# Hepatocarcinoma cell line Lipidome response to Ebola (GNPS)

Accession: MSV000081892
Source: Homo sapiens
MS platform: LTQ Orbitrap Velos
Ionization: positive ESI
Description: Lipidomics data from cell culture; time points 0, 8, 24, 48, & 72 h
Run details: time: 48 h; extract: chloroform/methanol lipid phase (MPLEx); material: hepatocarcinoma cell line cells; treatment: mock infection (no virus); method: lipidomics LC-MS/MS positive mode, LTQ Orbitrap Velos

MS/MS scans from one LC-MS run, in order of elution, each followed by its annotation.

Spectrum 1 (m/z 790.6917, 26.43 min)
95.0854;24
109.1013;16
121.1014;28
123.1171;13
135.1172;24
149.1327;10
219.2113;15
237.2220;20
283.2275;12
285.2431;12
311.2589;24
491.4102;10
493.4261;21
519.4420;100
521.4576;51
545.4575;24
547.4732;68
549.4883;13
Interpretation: Lipid: TG 46:3 (C49H88O6, [M+NH4]+).
Assigned peaks: 95.0854 = C7H11+; 109.1013 = C8H13+; 121.1014 = C9H13+; 123.1171 = C9H15+; 135.1172 = C10H15+; 149.1327 = C11H17+; 219.2113 = C16H27+; 237.2220 = C16H29O+; 283.2275 = C17H31O3+; 285.2431 = C17H33O3+; 311.2589 = C19H35O3+; 491.4102 = C31H55O4+; 493.4261 = C31H57O4+; 519.4420 = C33H59O4+; 521.4576 = C33H61O4+; 545.4575 = C35H61O4+; 547.4732 = C35H63O4+; 549.4883 = C35H65O4+

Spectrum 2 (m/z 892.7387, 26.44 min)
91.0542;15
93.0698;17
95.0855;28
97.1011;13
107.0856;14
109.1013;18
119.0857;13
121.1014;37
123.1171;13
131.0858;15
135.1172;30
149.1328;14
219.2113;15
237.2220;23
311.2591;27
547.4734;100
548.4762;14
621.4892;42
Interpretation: Lipid: TG 54:8 (C57H94O6, [M+NH4]+).
Assigned peaks: 91.0542 = C7H7+; 93.0698 = C7H9+; 95.0855 = C7H11+; 97.1011 = C7H13+; 107.0856 = C8H11+; 109.1013 = C8H13+; 119.0857 = C9H11+; 121.1014 = C9H13+; 123.1171 = C9H15+; 131.0858 = C10H11+; 135.1172 = C10H15+; 149.1328 = C11H17+; 219.2113 = C16H27+; 237.2220 = C16H29O+; 311.2591 = C19H35O3+; 547.4734 = C35H63O4+; 621.4892 = C41H65O4+

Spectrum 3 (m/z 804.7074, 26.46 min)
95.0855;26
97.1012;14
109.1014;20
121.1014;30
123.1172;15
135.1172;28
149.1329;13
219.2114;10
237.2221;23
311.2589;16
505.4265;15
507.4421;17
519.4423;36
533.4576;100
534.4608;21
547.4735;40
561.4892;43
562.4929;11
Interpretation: [M+NH4]+ of TG 47:3, C50H90O6 (rule-based lipid annotation). Only the total of carbons and double bonds is known.
Assigned peaks: 95.0855 = C7H11+; 97.1012 = C7H13+; 109.1014 = C8H13+; 121.1014 = C9H13+; 123.1172 = C9H15+; 135.1172 = C10H15+; 149.1329 = C11H17+; 219.2114 = C16H27+; 237.2221 = C16H29O+; 311.2589 = C19H35O3+; 505.4265 = C32H57O4+; 507.4421 = C32H59O4+; 519.4423 = C33H59O4+; 533.4576 = C34H61O4+; 547.4735 = C35H63O4+; 561.4892 = C36H65O4+

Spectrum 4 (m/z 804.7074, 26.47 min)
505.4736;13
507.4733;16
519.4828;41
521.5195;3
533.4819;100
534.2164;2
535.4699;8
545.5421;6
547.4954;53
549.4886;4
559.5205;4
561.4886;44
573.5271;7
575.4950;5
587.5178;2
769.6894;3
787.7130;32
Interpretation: The ion is C50H94NO6+. Class: Glycerolipids.
Assigned peaks: 533.4819 = C34H63NO3+•; 547.4954 = C32H67O6+; 561.4886 = C36H65O4+; 573.5271 = C38H69O3+

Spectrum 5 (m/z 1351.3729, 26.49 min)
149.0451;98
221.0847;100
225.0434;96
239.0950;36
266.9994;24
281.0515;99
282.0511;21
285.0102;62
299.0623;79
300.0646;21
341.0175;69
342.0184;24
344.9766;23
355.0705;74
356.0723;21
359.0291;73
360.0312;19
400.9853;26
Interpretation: No annotation.

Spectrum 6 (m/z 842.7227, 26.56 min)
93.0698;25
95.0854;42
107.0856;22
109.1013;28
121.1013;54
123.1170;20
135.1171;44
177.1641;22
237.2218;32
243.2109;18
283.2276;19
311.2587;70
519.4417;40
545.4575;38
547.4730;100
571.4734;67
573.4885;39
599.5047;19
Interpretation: Level 3: TG 50:5 | C53H92O6 | [M+NH4]+. Sum composition; the individual chains are not resolved.
Assigned peaks: 93.0698 = C7H9+; 95.0854 = C7H11+; 107.0856 = C8H11+; 109.1013 = C8H13+; 121.1013 = C9H13+; 123.1170 = C9H15+; 135.1171 = C10H15+; 177.1641 = C13H21+; 237.2218 = C16H29O+; 243.2109 = C18H27+; 283.2276 = C17H31O3+; 311.2587 = C19H35O3+; 519.4417 = C33H59O4+; 545.4575 = C35H61O4+; 547.4730 = C35H63O4+; 571.4734 = C37H63O4+; 573.4885 = C37H65O4+; 599.5047 = C39H67O4+

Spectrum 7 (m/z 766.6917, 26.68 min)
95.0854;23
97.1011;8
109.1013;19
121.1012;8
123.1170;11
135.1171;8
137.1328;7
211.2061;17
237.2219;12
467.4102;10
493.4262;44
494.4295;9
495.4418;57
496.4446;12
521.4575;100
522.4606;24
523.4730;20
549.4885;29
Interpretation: [M+NH4]+ of TG 44:1, C47H88O6 (rule-based lipid annotation). Sum composition; the individual chains are not resolved.
Assigned peaks: 95.0854 = C7H11+; 97.1011 = C7H13+; 109.1013 = C8H13+; 121.1012 = C9H13+; 123.1170 = C9H15+; 135.1171 = C10H15+; 137.1328 = C10H17+; 211.2061 = C14H27O+; 237.2219 = C16H29O+; 467.4102 = C29H55O4+; 493.4262 = C31H57O4+; 495.4418 = C31H59O4+; 521.4575 = C33H61O4+; 523.4730 = C33H63O4+; 549.4885 = C35H65O4+

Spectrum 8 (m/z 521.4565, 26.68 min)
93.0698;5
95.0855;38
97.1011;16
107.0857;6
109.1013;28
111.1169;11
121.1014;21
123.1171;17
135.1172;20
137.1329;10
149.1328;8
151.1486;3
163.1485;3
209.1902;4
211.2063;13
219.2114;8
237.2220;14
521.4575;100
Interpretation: The ion is C33H61O4+. Class: Glycerolipids.
Assigned peaks: 93.0698 = C7H9+; 95.0855 = C7H11+; 97.1011 = C7H13+; 107.0857 = C8H11+; 109.1013 = C8H13+; 111.1169 = C8H15+; 121.1014 = C9H13+; 123.1171 = C9H15+; 135.1172 = C10H15+; 137.1329 = C10H17+; 149.1328 = C11H17+; 151.1486 = C11H19+; 163.1485 = C12H19+; 209.1902 = C14H25O+; 211.2063 = C14H27O+; 219.2114 = C16H27+; 237.2220 = C16H29O+; 521.4575 = C33H61O4+ (precursor)

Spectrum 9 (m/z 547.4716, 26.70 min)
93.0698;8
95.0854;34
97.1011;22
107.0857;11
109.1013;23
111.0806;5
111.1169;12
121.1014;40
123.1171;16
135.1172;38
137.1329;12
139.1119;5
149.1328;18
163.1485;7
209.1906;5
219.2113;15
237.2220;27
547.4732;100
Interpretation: The ion is C35H63O4+. Class: Glycerolipids.
Assigned peaks: 93.0698 = C7H9+; 95.0854 = C7H11+; 97.1011 = C7H13+; 107.0857 = C8H11+; 109.1013 = C8H13+; 111.0806 = C7H11O+; 111.1169 = C8H15+; 121.1014 = C9H13+; 123.1171 = C9H15+; 135.1172 = C10H15+; 137.1329 = C10H17+; 139.1119 = C9H15O+; 149.1328 = C11H17+; 163.1485 = C12H19+; 209.1906 = C14H25O+; 219.2113 = C16H27+; 237.2220 = C16H29O+; 547.4732 = C35H63O4+ (precursor)

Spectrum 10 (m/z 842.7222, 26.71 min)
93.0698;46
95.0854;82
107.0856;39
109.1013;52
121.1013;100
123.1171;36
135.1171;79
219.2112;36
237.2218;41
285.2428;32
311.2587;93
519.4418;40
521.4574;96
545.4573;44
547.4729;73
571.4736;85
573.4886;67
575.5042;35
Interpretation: Level 3: TG 50:5 | C53H92O6 | [M+NH4]+.
Assigned peaks: 93.0698 = C7H9+; 95.0854 = C7H11+; 107.0856 = C8H11+; 109.1013 = C8H13+; 121.1013 = C9H13+; 123.1171 = C9H15+; 135.1171 = C10H15+; 219.2112 = C16H27+; 237.2218 = C16H29O+; 285.2428 = C17H33O3+; 311.2587 = C19H35O3+; 519.4418 = C33H59O4+; 521.4574 = C33H61O4+; 545.4573 = C35H61O4+; 547.4729 = C35H63O4+; 571.4736 = C37H63O4+; 573.4886 = C37H65O4+; 575.5042 = C37H67O4+

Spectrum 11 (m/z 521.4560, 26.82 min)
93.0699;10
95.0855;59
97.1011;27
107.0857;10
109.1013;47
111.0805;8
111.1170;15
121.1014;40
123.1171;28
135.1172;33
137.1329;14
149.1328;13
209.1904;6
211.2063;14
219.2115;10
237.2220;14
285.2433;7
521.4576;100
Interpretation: The ion is C33H61O4+. Class: Glycerolipids.
Assigned peaks: 93.0699 = C7H9+; 95.0855 = C7H11+; 97.1011 = C7H13+; 107.0857 = C8H11+; 109.1013 = C8H13+; 111.0805 = C7H11O+; 111.1170 = C8H15+; 121.1014 = C9H13+; 123.1171 = C9H15+; 135.1172 = C10H15+; 137.1329 = C10H17+; 149.1328 = C11H17+; 209.1904 = C14H25O+; 211.2063 = C14H27O+; 219.2115 = C16H27+; 237.2220 = C16H29O+; 285.2433 = C17H33O3+; 521.4576 = C33H61O4+ (precursor)

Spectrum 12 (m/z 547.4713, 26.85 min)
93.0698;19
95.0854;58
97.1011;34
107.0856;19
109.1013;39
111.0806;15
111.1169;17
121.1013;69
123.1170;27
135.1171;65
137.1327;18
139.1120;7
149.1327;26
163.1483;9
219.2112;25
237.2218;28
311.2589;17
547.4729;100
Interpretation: The ion is C35H63O4+. Class: Glycerolipids.
Assigned peaks: 93.0698 = C7H9+; 95.0854 = C7H11+; 97.1011 = C7H13+; 107.0856 = C8H11+; 109.1013 = C8H13+; 111.0806 = C7H11O+; 111.1169 = C8H15+; 121.1013 = C9H13+; 123.1170 = C9H15+; 135.1171 = C10H15+; 137.1327 = C10H17+; 139.1120 = C9H15O+; 149.1327 = C11H17+; 163.1483 = C12H19+; 219.2112 = C16H27+; 237.2218 = C16H29O+; 311.2589 = C19H35O3+; 547.4729 = C35H63O4+ (precursor)

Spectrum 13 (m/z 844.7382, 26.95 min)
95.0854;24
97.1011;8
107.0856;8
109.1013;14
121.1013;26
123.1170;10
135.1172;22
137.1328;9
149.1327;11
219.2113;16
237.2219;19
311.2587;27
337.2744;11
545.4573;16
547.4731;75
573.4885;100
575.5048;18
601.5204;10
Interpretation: [M+NH4]+ of TG 50:4, C53H94O6 (rule-based lipid annotation).
Assigned peaks: 95.0854 = C7H11+; 97.1011 = C7H13+; 107.0856 = C8H11+; 109.1013 = C8H13+; 121.1013 = C9H13+; 123.1170 = C9H15+; 135.1172 = C10H15+; 137.1328 = C10H17+; 149.1327 = C11H17+; 219.2113 = C16H27+; 237.2219 = C16H29O+; 311.2587 = C19H35O3+; 337.2744 = C21H37O3+; 545.4573 = C35H61O4+; 547.4731 = C35H63O4+; 573.4885 = C37H65O4+; 575.5048 = C37H67O4+; 601.5204 = C39H69O4+

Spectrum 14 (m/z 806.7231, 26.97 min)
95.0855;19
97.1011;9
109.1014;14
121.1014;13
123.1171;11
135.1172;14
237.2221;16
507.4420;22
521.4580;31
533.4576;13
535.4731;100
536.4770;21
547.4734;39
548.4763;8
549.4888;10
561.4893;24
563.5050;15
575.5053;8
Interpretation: triacylglycerol; TG 47:2; C50H92O6; [M+NH4]+.
Assigned peaks: 95.0855 = C7H11+; 97.1011 = C7H13+; 109.1014 = C8H13+; 121.1014 = C9H13+; 123.1171 = C9H15+; 135.1172 = C10H15+; 237.2221 = C16H29O+; 507.4420 = C32H59O4+; 521.4580 = C33H61O4+; 533.4576 = C34H61O4+; 535.4731 = C34H63O4+; 547.4734 = C35H63O4+; 549.4888 = C35H65O4+; 561.4893 = C36H65O4+; 563.5050 = C36H67O4+; 575.5053 = C37H67O4+

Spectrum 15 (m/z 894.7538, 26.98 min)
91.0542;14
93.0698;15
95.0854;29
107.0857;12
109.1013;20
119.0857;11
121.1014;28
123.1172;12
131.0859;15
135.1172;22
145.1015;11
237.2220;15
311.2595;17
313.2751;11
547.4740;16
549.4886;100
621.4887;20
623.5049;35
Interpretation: triacylglycerol; TG 54:7; C57H96O6; [M+NH4]+.
Assigned peaks: 91.0542 = C7H7+; 93.0698 = C7H9+; 95.0854 = C7H11+; 107.0857 = C8H11+; 109.1013 = C8H13+; 119.0857 = C9H11+; 121.1014 = C9H13+; 123.1172 = C9H15+; 131.0859 = C10H11+; 135.1172 = C10H15+; 145.1015 = C11H13+; 237.2220 = C16H29O+; 311.2595 = C19H35O3+; 313.2751 = C19H37O3+; 547.4740 = C35H63O4+; 549.4886 = C35H65O4+; 621.4887 = C41H65O4+; 623.5049 = C41H67O4+

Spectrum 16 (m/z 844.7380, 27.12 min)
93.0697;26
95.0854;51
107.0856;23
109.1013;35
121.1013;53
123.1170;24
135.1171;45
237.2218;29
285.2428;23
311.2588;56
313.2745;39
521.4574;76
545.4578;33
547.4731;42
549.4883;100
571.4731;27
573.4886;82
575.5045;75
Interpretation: Level 3: TG 50:4 | C53H94O6 | [M+NH4]+.
Assigned peaks: 93.0697 = C7H9+; 95.0854 = C7H11+; 107.0856 = C8H11+; 109.1013 = C8H13+; 121.1013 = C9H13+; 123.1170 = C9H15+; 135.1171 = C10H15+; 237.2218 = C16H29O+; 285.2428 = C17H33O3+; 311.2588 = C19H35O3+; 313.2745 = C19H37O3+; 521.4574 = C33H61O4+; 545.4578 = C35H61O4+; 547.4731 = C35H63O4+; 549.4883 = C35H65O4+; 571.4731 = C37H63O4+; 573.4886 = C37H65O4+; 575.5045 = C37H67O4+

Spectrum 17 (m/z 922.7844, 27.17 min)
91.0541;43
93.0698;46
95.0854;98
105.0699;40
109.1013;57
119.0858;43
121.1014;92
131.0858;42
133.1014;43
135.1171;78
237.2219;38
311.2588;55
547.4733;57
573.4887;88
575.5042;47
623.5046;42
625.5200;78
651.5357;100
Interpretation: Level 3: TG 56:7 | C59H100O6 | [M+NH4]+.
Assigned peaks: 91.0541 = C7H7+; 93.0698 = C7H9+; 95.0854 = C7H11+; 105.0699 = C8H9+; 109.1013 = C8H13+; 119.0858 = C9H11+; 121.1014 = C9H13+; 131.0858 = C10H11+; 133.1014 = C10H13+; 135.1171 = C10H15+; 237.2219 = C16H29O+; 311.2588 = C19H35O3+; 547.4733 = C35H63O4+; 573.4887 = C37H65O4+; 575.5042 = C37H67O4+; 623.5046 = C41H67O4+; 625.5200 = C41H69O4+; 651.5357 = C43H71O4+

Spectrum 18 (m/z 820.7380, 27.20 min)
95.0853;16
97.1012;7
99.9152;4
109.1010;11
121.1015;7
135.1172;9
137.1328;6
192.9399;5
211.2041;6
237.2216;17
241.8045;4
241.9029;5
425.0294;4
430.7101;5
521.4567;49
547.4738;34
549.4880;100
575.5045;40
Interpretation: [M+NH4]+ of TG 48:2, C51H94O6 (rule-based lipid annotation). Only the total of carbons and double bonds is known.
Assigned peaks: 95.0853 = C7H11+; 97.1012 = C7H13+; 109.1010 = C8H13+; 121.1015 = C9H13+; 135.1172 = C10H15+; 137.1328 = C10H17+; 237.2216 = C16H29O+; 521.4567 = C33H61O4+; 547.4738 = C35H63O4+; 549.4880 = C35H65O4+; 575.5045 = C37H67O4+

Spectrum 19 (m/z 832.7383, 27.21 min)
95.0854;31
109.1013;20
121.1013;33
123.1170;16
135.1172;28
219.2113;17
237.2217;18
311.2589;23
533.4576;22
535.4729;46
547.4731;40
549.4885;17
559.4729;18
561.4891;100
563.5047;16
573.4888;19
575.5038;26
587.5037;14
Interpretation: [M+NH4]+ of TG 49:3, C52H94O6 (rule-based lipid annotation).
Assigned peaks: 95.0854 = C7H11+; 109.1013 = C8H13+; 121.1013 = C9H13+; 123.1170 = C9H15+; 135.1172 = C10H15+; 219.2113 = C16H27+; 237.2217 = C16H29O+; 311.2589 = C19H35O3+; 533.4576 = C34H61O4+; 535.4729 = C34H63O4+; 547.4731 = C35H63O4+; 549.4885 = C35H65O4+; 559.4729 = C36H63O4+; 561.4891 = C36H65O4+; 563.5047 = C36H67O4+; 573.4888 = C37H65O4+; 575.5038 = C37H67O4+; 587.5037 = C38H67O4+

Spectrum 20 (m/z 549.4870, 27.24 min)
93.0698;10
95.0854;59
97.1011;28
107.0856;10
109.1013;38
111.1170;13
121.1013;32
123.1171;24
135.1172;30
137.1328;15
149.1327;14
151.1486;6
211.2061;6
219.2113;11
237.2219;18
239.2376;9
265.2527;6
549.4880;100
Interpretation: The ion is C35H65O4+. Class: Glycerolipids.
Assigned peaks: 93.0698 = C7H9+; 95.0854 = C7H11+; 97.1011 = C7H13+; 107.0856 = C8H11+; 109.1013 = C8H13+; 111.1170 = C8H15+; 121.1013 = C9H13+; 123.1171 = C9H15+; 135.1172 = C10H15+; 137.1328 = C10H17+; 149.1327 = C11H17+; 151.1486 = C11H19+; 211.2061 = C14H27O+; 219.2113 = C16H27+; 237.2219 = C16H29O+; 239.2376 = C16H31O+; 265.2527 = C18H33O+; 549.4880 = C35H65O4+ (precursor)

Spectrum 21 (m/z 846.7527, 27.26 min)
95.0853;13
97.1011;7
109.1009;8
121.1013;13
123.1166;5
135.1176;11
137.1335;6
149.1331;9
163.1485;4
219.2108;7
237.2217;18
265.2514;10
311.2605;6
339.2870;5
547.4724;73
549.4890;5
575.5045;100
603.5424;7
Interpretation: triacylglycerol; TG 50:3; C53H96O6; [M+NH4]+. Only the total of carbons and double bonds is known.
Assigned peaks: 95.0853 = C7H11+; 97.1011 = C7H13+; 109.1009 = C8H13+; 121.1013 = C9H13+; 123.1166 = C9H15+; 135.1176 = C10H15+; 137.1335 = C10H17+; 149.1331 = C11H17+; 163.1485 = C12H19+; 219.2108 = C16H27+; 237.2217 = C16H29O+; 547.4724 = C35H63O4+; 549.4890 = C35H65O4+; 575.5045 = C37H67O4+

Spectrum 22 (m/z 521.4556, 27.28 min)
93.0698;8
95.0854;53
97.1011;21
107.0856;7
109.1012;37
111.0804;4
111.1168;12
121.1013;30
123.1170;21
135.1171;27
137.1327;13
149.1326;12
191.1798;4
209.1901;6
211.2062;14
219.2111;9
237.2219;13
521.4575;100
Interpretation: C33H61O4+; most likely C33H62O5 as [M+H-H2O]+. No structure assigned. Class: Glycerolipids.
Assigned peaks: 93.0698 = C7H9+; 95.0854 = C7H11+; 97.1011 = C7H13+; 107.0856 = C8H11+; 109.1012 = C8H13+; 111.0804 = C7H11O+; 111.1168 = C8H15+; 121.1013 = C9H13+; 123.1170 = C9H15+; 135.1171 = C10H15+; 137.1327 = C10H17+; 149.1326 = C11H17+; 191.1798 = C14H23+; 209.1901 = C14H25O+; 211.2062 = C14H27O+; 219.2111 = C16H27+; 237.2219 = C16H29O+; 521.4575 = C33H61O4+ (precursor)

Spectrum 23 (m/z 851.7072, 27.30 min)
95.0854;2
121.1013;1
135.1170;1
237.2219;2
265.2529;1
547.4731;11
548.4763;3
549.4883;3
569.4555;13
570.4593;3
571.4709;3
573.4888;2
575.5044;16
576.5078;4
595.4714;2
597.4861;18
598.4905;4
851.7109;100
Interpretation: C53H96NaO6+; most likely C53H96O6 as [M+Na]+. No structure assigned.
Assigned peaks: 95.0854 = C7H11+; 121.1013 = C9H13+; 135.1170 = C10H15+; 237.2219 = C16H29O+; 265.2529 = C18H33O+; 547.4731 = C35H63O4+; 573.4888 = C37H65O4+; 575.5044 = C37H67O4+; 595.4714 = C37H64NaO4+; 597.4861 = C37H66NaO4+; 851.7109 = C53H96NaO6+ (precursor)

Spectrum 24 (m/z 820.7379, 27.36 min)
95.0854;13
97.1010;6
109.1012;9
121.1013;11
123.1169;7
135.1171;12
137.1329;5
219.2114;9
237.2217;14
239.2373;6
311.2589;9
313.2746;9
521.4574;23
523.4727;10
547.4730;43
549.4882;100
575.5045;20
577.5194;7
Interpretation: [M+NH4]+ of TG 48:2, C51H94O6 (rule-based lipid annotation).
Assigned peaks: 95.0854 = C7H11+; 97.1010 = C7H13+; 109.1012 = C8H13+; 121.1013 = C9H13+; 123.1169 = C9H15+; 135.1171 = C10H15+; 137.1329 = C10H17+; 219.2114 = C16H27+; 237.2217 = C16H29O+; 239.2373 = C16H31O+; 311.2589 = C19H35O3+; 313.2746 = C19H37O3+; 521.4574 = C33H61O4+; 523.4727 = C33H63O4+; 547.4730 = C35H63O4+; 549.4882 = C35H65O4+; 575.5045 = C37H67O4+; 577.5194 = C37H69O4+

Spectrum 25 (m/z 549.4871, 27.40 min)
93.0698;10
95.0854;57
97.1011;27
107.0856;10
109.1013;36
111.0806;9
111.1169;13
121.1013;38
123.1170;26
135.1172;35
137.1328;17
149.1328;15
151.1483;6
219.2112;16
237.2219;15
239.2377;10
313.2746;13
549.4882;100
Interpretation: The ion is C35H65O4+. Class: Glycerolipids.
Assigned peaks: 93.0698 = C7H9+; 95.0854 = C7H11+; 97.1011 = C7H13+; 107.0856 = C8H11+; 109.1013 = C8H13+; 111.0806 = C7H11O+; 111.1169 = C8H15+; 121.1013 = C9H13+; 123.1170 = C9H15+; 135.1172 = C10H15+; 137.1328 = C10H17+; 149.1328 = C11H17+; 151.1483 = C11H19+; 219.2112 = C16H27+; 237.2219 = C16H29O+; 239.2377 = C16H31O+; 313.2746 = C19H37O3+; 549.4882 = C35H65O4+ (precursor)

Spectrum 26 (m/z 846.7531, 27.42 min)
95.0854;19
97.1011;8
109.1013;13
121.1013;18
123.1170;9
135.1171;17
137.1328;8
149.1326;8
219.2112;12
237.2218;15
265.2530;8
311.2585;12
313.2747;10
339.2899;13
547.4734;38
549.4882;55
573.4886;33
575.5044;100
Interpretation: [M+NH4]+ of TG 50:3, C53H96O6 (rule-based lipid annotation). Only the total of carbons and double bonds is known.
Assigned peaks: 95.0854 = C7H11+; 97.1011 = C7H13+; 109.1013 = C8H13+; 121.1013 = C9H13+; 123.1170 = C9H15+; 135.1171 = C10H15+; 137.1328 = C10H17+; 149.1326 = C11H17+; 219.2112 = C16H27+; 237.2218 = C16H29O+; 265.2530 = C18H33O+; 311.2585 = C19H35O3+; 313.2747 = C19H37O3+; 339.2899 = C21H39O3+; 547.4734 = C35H63O4+; 549.4882 = C35H65O4+; 573.4886 = C37H65O4+; 575.5044 = C37H67O4+

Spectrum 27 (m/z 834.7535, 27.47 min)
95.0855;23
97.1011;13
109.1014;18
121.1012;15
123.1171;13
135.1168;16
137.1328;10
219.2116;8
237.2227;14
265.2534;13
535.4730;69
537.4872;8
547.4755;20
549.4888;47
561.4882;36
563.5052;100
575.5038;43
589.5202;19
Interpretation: [M+NH4]+ of TG 49:2, C52H96O6 (rule-based lipid annotation). Only the total of carbons and double bonds is known.
Assigned peaks: 95.0855 = C7H11+; 97.1011 = C7H13+; 109.1014 = C8H13+; 121.1012 = C9H13+; 123.1171 = C9H15+; 135.1168 = C10H15+; 137.1328 = C10H17+; 219.2116 = C16H27+; 265.2534 = C18H33O+; 535.4730 = C34H63O4+; 537.4872 = C34H65O4+; 549.4888 = C35H65O4+; 561.4882 = C36H65O4+; 563.5052 = C36H67O4+; 575.5038 = C37H67O4+; 589.5202 = C38H69O4+

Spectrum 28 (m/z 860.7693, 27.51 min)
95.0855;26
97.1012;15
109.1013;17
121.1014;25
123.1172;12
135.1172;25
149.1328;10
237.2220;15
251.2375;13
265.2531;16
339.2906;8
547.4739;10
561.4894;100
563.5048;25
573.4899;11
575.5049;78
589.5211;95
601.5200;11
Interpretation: [M+NH4]+ of TG 51:3, C54H98O6 (rule-based lipid annotation). Sum composition; the individual chains are not resolved.
Assigned peaks: 95.0855 = C7H11+; 97.1012 = C7H13+; 109.1013 = C8H13+; 121.1014 = C9H13+; 123.1172 = C9H15+; 135.1172 = C10H15+; 149.1328 = C11H17+; 237.2220 = C16H29O+; 251.2375 = C17H31O+; 265.2531 = C18H33O+; 339.2906 = C21H39O3+; 547.4739 = C35H63O4+; 561.4894 = C36H65O4+; 563.5048 = C36H67O4+; 573.4899 = C37H65O4+; 575.5049 = C37H67O4+; 589.5211 = C38H69O4+; 601.5200 = C39H69O4+

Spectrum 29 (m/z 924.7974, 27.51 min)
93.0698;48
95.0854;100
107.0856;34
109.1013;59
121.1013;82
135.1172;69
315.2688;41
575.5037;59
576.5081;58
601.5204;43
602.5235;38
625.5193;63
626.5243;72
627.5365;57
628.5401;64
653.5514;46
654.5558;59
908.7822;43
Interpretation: Level 3: TG 56:6 | C59H102O6 | [M+NH4]+. Only the total of carbons and double bonds is known.
Assigned peaks: 93.0698 = C7H9+; 95.0854 = C7H11+; 107.0856 = C8H11+; 109.1013 = C8H13+; 121.1013 = C9H13+; 135.1172 = C10H15+; 315.2688 = C22H35O+; 575.5037 = C37H67O4+; 601.5204 = C39H69O4+; 625.5193 = C41H69O4+; 627.5365 = C41H71O4+; 653.5514 = C43H73O4+; 908.7822 = C59H104O6+•
